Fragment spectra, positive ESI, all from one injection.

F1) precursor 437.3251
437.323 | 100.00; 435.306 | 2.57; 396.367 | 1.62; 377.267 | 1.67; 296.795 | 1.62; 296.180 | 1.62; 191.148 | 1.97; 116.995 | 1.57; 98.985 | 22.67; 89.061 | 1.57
Not annotated. tR 7.7 min.

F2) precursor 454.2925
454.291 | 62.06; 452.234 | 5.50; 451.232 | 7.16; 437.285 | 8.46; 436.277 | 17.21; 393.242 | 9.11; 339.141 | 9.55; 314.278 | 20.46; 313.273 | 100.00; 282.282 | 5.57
[M+H]+ of LPE 16:0, C21H44NO7P (rule-based lipid annotation). Branching and the place of the chain on the backbone are not determined. tR 5.8 min.
Peaks: 454.291 C21H45NO7P+ (precursor) | 313.273 C19H37O3+

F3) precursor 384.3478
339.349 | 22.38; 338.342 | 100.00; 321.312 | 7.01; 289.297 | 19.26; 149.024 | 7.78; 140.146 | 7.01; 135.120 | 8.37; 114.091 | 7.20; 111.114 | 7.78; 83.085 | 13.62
Ion formula C23H46NO3+; adduct and structure open. tR 7.7 min.
Peaks: 338.342 C22H44NO+ (CH2O2 lost) | 114.091 C6H12NO+ | 83.085 C6H11+

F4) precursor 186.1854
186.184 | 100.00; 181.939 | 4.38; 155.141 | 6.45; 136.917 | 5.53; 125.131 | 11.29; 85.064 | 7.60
Ion formula C11H24NO+; adduct and structure open. tR 5.4 min.
Peaks: 186.184 C11H24NO+ (precursor) | 125.131 C9H17+ (C2H7NO lost) | 85.064 C5H9O+

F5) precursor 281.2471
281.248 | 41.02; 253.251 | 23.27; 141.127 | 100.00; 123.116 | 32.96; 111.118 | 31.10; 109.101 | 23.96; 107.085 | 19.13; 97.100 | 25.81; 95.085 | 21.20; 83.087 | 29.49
Ion formula C18H33O2+; adduct and structure open. tR 6.6 min.
Peaks: 281.248 C18H33O2+ (precursor) | 253.251 C17H33O+ (CO lost) | 141.127 C9H17O+ | 123.116 C9H15+ | 109.101 C8H13+ | 107.085 C8H11+ | 97.100 C7H13+ | 95.085 C7H11+

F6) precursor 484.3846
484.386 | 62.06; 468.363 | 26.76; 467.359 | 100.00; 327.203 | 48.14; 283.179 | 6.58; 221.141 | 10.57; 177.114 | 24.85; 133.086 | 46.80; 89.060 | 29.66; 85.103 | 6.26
Ion formula C24H54NO8+; adduct and structure open. tR 5.9 min.
Peaks: 484.386 C24H54NO8+ (precursor) | 467.359 C24H51O8+ (NH3 lost) | 221.141 C13H19NO2+• | 89.060 C4H9O2+

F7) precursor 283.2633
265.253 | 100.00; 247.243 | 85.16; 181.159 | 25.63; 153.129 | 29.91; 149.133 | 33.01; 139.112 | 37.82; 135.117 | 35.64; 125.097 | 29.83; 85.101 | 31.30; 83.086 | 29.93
Ion formula C18H35O2+; adduct and structure open. tR 6.5 min.
Peaks: 265.253 C18H33O+ (H2O lost) | 247.243 C18H31+ (2 H2O lost) | 181.159 C12H21O+ | 149.133 C11H17+ | 139.112 C9H15O+ | 135.117 C10H15+ | 125.097 C8H13O+ | 85.101 C6H13+

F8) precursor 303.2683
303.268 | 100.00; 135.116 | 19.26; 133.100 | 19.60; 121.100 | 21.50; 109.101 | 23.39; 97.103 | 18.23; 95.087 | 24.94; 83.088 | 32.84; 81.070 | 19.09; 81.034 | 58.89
Ion formula C21H35O+; adduct and structure open. tR 7.3 min.
Peaks: 303.268 C21H35O+ (precursor) | 135.116 C10H15+ | 109.101 C8H13+ | 81.070 C6H9+ | 81.034 C5H5O+
Ranked candidates for C21H34O [M+H]+: 2-[(8Z,11Z)-heptadeca-8,11-dienyl]furan, CCCCCC=CCC=CCCCCCCCc1ccco1, p=11% | not listed, p=89%

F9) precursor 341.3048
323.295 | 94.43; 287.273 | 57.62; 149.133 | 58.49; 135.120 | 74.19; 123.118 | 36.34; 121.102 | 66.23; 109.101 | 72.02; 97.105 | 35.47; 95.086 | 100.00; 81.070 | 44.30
C21H41O3+; most likely C21H40O3 as [M+H]+. No structure assigned. tR 6.7 min.
Peaks: 323.295 C21H39O2+ (H2O lost) | 287.273 C21H35+ (3 H2O lost) | 149.133 C11H17+ | 121.102 C9H13+ | 109.101 C8H13+ | 95.086 C7H11+ | 81.070 C6H9+
Ranked candidates for C21H40O3 [M+H]+: henicosa-12,15-diene-1,2,4-triol, CCCCCC=CCC=CCCCCCCCC(O)CC(O)CO, p=27% | henicosa-12,15-diene-1,2,3-triol, CCCCCC=CCC=CCCCCCCCCC(O)C(O)CO, p=5% | not listed, p=68%

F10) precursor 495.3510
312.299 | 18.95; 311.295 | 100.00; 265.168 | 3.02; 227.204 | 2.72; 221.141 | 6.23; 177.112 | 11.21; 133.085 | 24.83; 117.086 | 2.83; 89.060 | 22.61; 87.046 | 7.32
Unknown. tR 7.9 min.

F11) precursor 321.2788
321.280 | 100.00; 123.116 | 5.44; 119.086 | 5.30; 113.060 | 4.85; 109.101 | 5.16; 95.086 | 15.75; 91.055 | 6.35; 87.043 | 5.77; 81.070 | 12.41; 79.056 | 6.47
Ion formula C21H37O2+; adduct and structure open. tR 6.8 min.
Peaks: 321.280 C21H37O2+ (precursor) | 123.116 C9H15+ | 119.086 C9H11+ | 113.060 C6H9O2+ | 109.101 C8H13+ | 95.086 C7H11+ | 91.055 C7H7+ | 87.043 C4H7O2+ | 81.070 C6H9+

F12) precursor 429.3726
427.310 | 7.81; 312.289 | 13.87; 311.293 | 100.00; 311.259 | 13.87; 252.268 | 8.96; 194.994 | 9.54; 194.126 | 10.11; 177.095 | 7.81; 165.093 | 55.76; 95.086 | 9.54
Ion formula C29H49O2+; adduct and structure open. tR 8.1 min.
Peaks: 311.293 C20H39O2+

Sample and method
Organism or sample type: Homo sapiens
MS platform: maXis impact HD
Method: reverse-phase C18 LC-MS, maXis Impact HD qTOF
Extract: 90% ethanol-water
Material: stool (fecal swab)
Data set: American Gut Phase 1 - Metabolomics
